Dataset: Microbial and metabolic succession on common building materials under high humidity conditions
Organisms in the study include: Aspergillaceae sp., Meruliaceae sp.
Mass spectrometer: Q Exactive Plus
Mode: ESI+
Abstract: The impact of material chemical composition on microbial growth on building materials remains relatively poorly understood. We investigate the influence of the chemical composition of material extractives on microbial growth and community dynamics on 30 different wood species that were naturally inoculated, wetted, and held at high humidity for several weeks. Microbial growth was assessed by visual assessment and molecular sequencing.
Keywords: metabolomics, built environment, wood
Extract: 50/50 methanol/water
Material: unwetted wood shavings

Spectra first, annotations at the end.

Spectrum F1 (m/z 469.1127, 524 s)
123.0441|77(C7H7O2+) 139.0390|67(C7H7O3+) 147.0444|29(C9H7O2+) 163.0388|10(C9H7O3+) 165.0179|100(C8H5O4+) 165.0548|11(C9H9O3+) 179.0338|19(C9H7O4+) 183.0291|24(C8H7O5+) 193.0500|6(C10H9O4+) 195.0292|23(C9H7O5+) 249.7398|5 271.0613|31 289.0709|6(C15H13O6+) 299.0565|53 299.0867|8 317.0660|48(C16H13O7+) 329.0666|7 353.0181|5
Spectrum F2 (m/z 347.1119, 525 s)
75.0259|14 123.0438|100(C7H7O2+) 124.0471|4 137.0593|7(C8H9O2+) 153.0543|20(C8H9O3+) 165.0543|37(C9H9O3+) 177.0543|31(C10H9O3+) 193.0494|2 195.0649|8(C10H11O4+) 203.0698|3 206.0566|3 207.0648|94(C11H11O4+) 208.0680|6 219.0647|22(C12H11O4+) 271.0597|3 286.2185|5 304.2310|3 311.0904|2
Spectrum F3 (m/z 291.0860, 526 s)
123.0439|46(C7H7O2+) 127.1116|8 139.0388|100(C7H7O3+) 140.0418|5 141.0658|4 145.1009|11(C11H13+) 147.0441|20(C9H7O2+) 151.0391|4(C8H7O3+) 157.0832|22 159.1156|7(C12H15+) 165.0541|10(C9H9O3+) 179.0697|3 201.1643|3 207.0648|11(C11H11O4+ loss of C4H4O2) 219.1744|17 232.1085|4 260.1028|64 278.1133|12
Spectrum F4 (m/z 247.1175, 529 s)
67.0542|4(C5H7+) 81.0697|4 95.0854|39(C7H11+) 96.0888|3 105.0697|6(C8H9+) 123.0803|40(C8H11O+) 141.0908|52(C8H13O2+) 142.0945|4 151.0754|4 155.1064|100(C9H15O2+ loss of C2H4O4) 156.1099|6 165.0907|4 169.0855|12(C9H13O3+ loss of C2H6O3) 183.1019|10(C10H15O3+ loss of CH2O2 + H2O) 201.1120|5(C10H17O4+ loss of CH2O2) 205.1224|3
Spectrum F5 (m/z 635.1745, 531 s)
123.0441|80(C7H7O2+) 127.0389|30(C6H7O3+) 135.0440|14(C8H7O2+) 139.0389|28(C7H7O3+) 151.0390|24(C8H7O3+) 163.0390|31(C9H7O3+) 177.0549|25(C10H9O3+) 189.0542|11(C11H9O3+) 207.0655|35(C11H11O4+) 219.0650|38(C12H11O4+) 231.0655|11(C13H11O4+) 247.0599|100(C13H11O5+) 249.0757|9(C13H13O5+) 271.0606|26(C15H11O5+) 313.0696|39(C17H13O6+) 325.0713|15(C18H13O6+) 330.7430|9 339.0867|8(C19H15O6+)
Spectrum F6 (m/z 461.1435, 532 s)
107.0491|42(C7H7O+) 205.0495|6(C11H9O4+) 235.0599|29(C12H11O5+) 259.0611|12 273.0763|5(C15H13O5+) 301.0707|6(C16H13O6+) 311.0908|57(C18H15O5+) 319.0809|5(C16H15O7+) 323.0918|16(C19H15O5+) 341.1011|100(C19H17O6+) 342.1032|4 365.1017|29(C21H17O6+ loss of C2H8O4) 371.1115|4 379.1196|5 395.1117|18(C22H19O7+ loss of CH6O3) 407.1129|12(C23H19O7+ loss of 3 H2O) 425.1229|20(C23H21O8+ loss of 2 H2O) 443.1331|13(C23H23O9+ loss of H2O)
Spectrum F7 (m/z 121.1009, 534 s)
67.0544|8(C5H7+ loss of C4H6) 79.0539|13(C6H7+ loss of C3H6) 91.0539|20(C7H7+ loss of C2H6) 93.0697|100(C7H9+ loss of C2H4) 94.0646|20 95.0491|10 104.0081|9 105.0696|16(C8H9+ loss of CH4) 121.1009|48(C9H13+ precursor)
Spectrum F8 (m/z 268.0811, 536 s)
84.0442|10(C4H6NO+) 98.9841|7 102.0546|8(C4H8NO2+) 107.0852|3 121.0282|100(C7H5O2+) 122.0318|2 130.0497|22(C5H8NO3+) 133.1008|2 143.0856|3 145.1010|6 147.0804|5(C10H11O+) 148.0601|40(C5H10NO4+) 173.0963|3 177.0907|5(C11H13O2+ loss of CHNO4) 191.1429|2 195.1019|9 231.1379|2 233.1535|5
Spectrum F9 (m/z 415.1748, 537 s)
137.0595|88(C8H9O2+) 151.0751|21(C9H11O2+) 161.0592|9(C10H9O2+) 191.0694|8(C11H11O3+) 198.0671|8 199.0752|9(C13H11O2+) 213.0903|30(C14H13O2+) 225.0908|12(C15H13O2+) 243.1010|45(C15H15O3+) 273.1117|100(C16H17O4+) 274.1157|8 307.0941|9 308.1044|7 339.1231|7(C20H19O5+ loss of C3H8O2) 349.1423|8(C22H21O4+ loss of CH6O3) 351.1206|11 354.1444|21(C21H22O5+•) 397.1642|9(C23H25O6+ loss of H2O)
Spectrum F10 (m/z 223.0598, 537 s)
97.9685|5 107.0490|3 113.9635|11 137.9637|2 141.9583|11 149.0230|100(C8H5O3+ loss of C3H6O2) 150.0265|5 163.0384|6(C9H7O3+ loss of C2H4O2) 177.0545|9(C10H9O3+ loss of CH2O2) 190.0257|6 208.0360|9 223.0595|88(C11H11O5+ precursor)
Spectrum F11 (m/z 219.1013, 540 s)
105.0698|10(C8H9+) 119.0853|10(C9H11+) 129.0696|9(C10H9+ loss of C3H6O3) 131.0854|20(C10H11+ loss of C3H4O3) 141.0696|12(C11H9+ loss of C2H6O3) 145.1009|19(C11H13+ loss of C2H2O3) 157.0645|12(C11H9O+ loss of C2H6O2) 159.0802|23(C11H11O+ loss of C2H4O2) 159.1166|23 161.1323|18 169.0643|9(C12H9O+ loss of CH6O2) 174.0674|29(C11H10O2+•) 175.0749|9(C11H11O2+ loss of C2H4O) 186.0670|9 189.0907|100(C12H13O2+ loss of CH2O) 201.0907|39(C13H13O2+ loss of H2O) 201.1633|30 219.1011|74(C13H15O3+ precursor)
Spectrum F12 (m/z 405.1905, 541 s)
105.0698|2 107.0490|3 131.0492|8(C9H7O+) 133.0646|6(C9H9O+) 137.0595|6(C8H9O2+) 147.0439|10(C9H7O2+) 151.0752|3 161.0595|15(C10H9O2+) 163.0751|16(C10H11O2+) 167.0699|100(C9H11O3+) 168.0735|6 175.0756|2 179.0700|16(C10H11O3+) 181.0860|6(C10H13O3+) 187.0753|3 193.0859|18(C11H13O3+) 203.0704|2

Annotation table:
F1 (469.1127): Ion C24H21O10+, likely [M+H]+ of C24H20O10; structure open. Likely class: Flavonoids. Estimated probability 0.94.
F2 (347.1119): Ion C18H19O7+, likely [M+H]+ of C18H18O7; structure open. Estimated probability 0.85.
F3 (291.0860): Ion C15H15O6+, likely [M+H]+ of C15H14O6; structure open. Estimated probability 0.90.
Possible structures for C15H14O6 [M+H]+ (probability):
- epicatechin, Oc1cc(O)c2c(c1)OC(c1ccc(O)c(O)c1)C(O)C2 (34%)
- 2-(2,3-dihydroxyphenyl)-3,4-dihydro-2H-chromene-3,5,7-triol, Oc1cc(O)c2c(c1)OC(c1cccc(O)c1O)C(O)C2 (5%)
- 3`,4,4`,5,7-Pentahydroxyflavan, Oc1cc(O)c2c(c1)OC(c1ccc(O)c(O)c1)CC2O (4%)
- not listed (57%)
F4 (247.1175): Ion C11H19O6+, likely [M+H]+ of C11H18O6; structure open.
Possible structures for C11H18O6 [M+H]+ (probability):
- COC(=O)C(C)(C)CC(C(=O)O)C(C)C(=O)O (9%)
- COC(=O)C(C)CC(CC(C)C(=O)O)C(=O)O (5%)
- not listed (86%)
F5 (635.1745): Ion C33H31O13+, likely [M+H]+ of C33H30O13; structure open.
F6 (461.1435): Ion C23H25O10+, likely [M+H]+ of C23H24O10; structure open.
F7 (121.1009): Composition C9H13+; not identified further.
F8 (268.0811): Ion C12H14NO6+, likely [M+H]+ of C12H13NO6; structure open. Likely class: Carboxylic acids and derivatives.
Possible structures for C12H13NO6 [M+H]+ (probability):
- 2-[(2-hydroxybenzoyl)amino]pentanedioic acid, O=C(O)CCC(NC(=O)c1ccccc1O)C(=O)O (28%)
- 2-[(4-hydroxybenzoyl)amino]pentanedioic acid, O=C(O)CCC(NC(=O)c1ccc(O)cc1)C(=O)O (7%)
- not listed (65%)
F9 (415.1748): Composition C23H27O7+; not identified further.
F10 (223.0598): Ion C11H11O5+, likely [M+H]+ of C11H10O5; structure open. Estimated probability 0.94.
Possible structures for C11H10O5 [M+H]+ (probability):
- ethyl 2-(1,3-benzodioxol-5-yl)-2-oxoacetate, CCOC(=O)C(=O)c1ccc2c(c1)OCO2 (5%)
- 2-(2-oxopropoxycarbonyl)benzoic acid, CC(=O)COC(=O)c1ccccc1C(=O)O (4%)
- 2-(oxiran-2-ylmethoxycarbonyl)benzoic acid, O=C(O)c1ccccc1C(=O)OCC1CO1 (3%)
- not listed (88%)
F11 (219.1013): Composition C13H15O3+; not identified further.
F12 (405.1905): Composition C22H29O7+; not identified further.
